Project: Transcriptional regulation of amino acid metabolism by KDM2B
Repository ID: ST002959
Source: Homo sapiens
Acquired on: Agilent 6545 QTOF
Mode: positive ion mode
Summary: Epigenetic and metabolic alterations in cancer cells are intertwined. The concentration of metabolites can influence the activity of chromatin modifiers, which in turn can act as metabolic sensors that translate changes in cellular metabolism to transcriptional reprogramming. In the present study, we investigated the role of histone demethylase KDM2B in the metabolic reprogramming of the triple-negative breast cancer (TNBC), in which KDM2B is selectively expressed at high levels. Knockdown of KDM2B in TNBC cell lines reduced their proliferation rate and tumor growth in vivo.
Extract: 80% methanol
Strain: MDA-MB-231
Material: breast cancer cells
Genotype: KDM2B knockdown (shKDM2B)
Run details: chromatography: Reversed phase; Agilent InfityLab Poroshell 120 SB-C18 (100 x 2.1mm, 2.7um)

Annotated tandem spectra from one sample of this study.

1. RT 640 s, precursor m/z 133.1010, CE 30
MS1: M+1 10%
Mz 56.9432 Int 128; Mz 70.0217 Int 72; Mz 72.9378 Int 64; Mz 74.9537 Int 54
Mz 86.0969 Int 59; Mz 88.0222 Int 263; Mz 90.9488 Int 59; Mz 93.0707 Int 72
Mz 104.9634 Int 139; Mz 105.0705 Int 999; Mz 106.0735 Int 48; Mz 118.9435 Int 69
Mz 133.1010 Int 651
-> The ion is C10H13+.

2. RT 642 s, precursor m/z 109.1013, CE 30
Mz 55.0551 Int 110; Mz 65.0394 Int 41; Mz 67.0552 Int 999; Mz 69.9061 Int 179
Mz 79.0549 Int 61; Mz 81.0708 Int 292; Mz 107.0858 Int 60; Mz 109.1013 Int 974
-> The ion is C8H13+.

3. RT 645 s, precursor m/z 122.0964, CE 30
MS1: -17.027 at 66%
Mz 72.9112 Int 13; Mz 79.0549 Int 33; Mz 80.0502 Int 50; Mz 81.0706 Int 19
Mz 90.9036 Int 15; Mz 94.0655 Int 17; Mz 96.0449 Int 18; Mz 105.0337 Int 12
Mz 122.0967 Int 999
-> The ion is C8H12N+.

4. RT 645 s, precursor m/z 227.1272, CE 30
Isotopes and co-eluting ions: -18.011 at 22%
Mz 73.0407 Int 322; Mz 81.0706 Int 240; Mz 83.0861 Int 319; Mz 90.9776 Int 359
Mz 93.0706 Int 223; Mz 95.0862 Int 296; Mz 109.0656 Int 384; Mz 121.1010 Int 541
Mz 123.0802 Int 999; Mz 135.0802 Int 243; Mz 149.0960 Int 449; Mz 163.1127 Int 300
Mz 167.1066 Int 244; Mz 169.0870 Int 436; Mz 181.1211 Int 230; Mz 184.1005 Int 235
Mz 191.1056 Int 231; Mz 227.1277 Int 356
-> The ion is C12H19O4+. May be an in-source fragment.

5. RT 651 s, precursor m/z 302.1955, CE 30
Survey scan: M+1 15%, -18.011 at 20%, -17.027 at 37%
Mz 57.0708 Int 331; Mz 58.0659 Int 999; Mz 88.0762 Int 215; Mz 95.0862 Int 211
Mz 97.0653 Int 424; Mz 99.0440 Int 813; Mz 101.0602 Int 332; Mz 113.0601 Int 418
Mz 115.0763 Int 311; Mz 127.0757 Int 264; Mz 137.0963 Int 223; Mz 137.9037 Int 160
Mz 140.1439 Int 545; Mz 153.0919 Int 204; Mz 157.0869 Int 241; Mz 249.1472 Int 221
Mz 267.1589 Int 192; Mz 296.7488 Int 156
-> The ion is C15H28NO5+.

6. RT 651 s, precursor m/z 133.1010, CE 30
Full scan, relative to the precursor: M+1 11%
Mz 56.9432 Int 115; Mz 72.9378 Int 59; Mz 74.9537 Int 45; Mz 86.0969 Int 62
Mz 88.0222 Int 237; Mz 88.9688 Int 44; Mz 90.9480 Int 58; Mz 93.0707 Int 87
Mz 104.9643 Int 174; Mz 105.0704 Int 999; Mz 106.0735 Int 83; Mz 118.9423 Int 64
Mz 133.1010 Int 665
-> The ion is C10H13+.

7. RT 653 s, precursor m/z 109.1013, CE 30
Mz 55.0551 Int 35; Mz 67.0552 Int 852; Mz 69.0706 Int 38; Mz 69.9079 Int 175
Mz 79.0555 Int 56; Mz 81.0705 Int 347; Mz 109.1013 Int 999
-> The ion is C8H13+. May be an in-source fragment.

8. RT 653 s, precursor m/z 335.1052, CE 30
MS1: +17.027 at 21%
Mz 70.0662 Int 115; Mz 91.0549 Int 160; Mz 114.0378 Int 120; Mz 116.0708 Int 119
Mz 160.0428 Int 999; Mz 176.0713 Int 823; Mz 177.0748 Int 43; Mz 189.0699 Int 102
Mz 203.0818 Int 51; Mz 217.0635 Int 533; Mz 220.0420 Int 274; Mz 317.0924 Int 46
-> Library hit: Penicillin G; C16H18N2O4S; [M+H]+; CC1(C)SC2C(NC(=O)Cc3ccccc3)C(=O)N2C1C(=O)O. Compound class: Organic acids and derivatives / Carboxylic acids and derivatives.
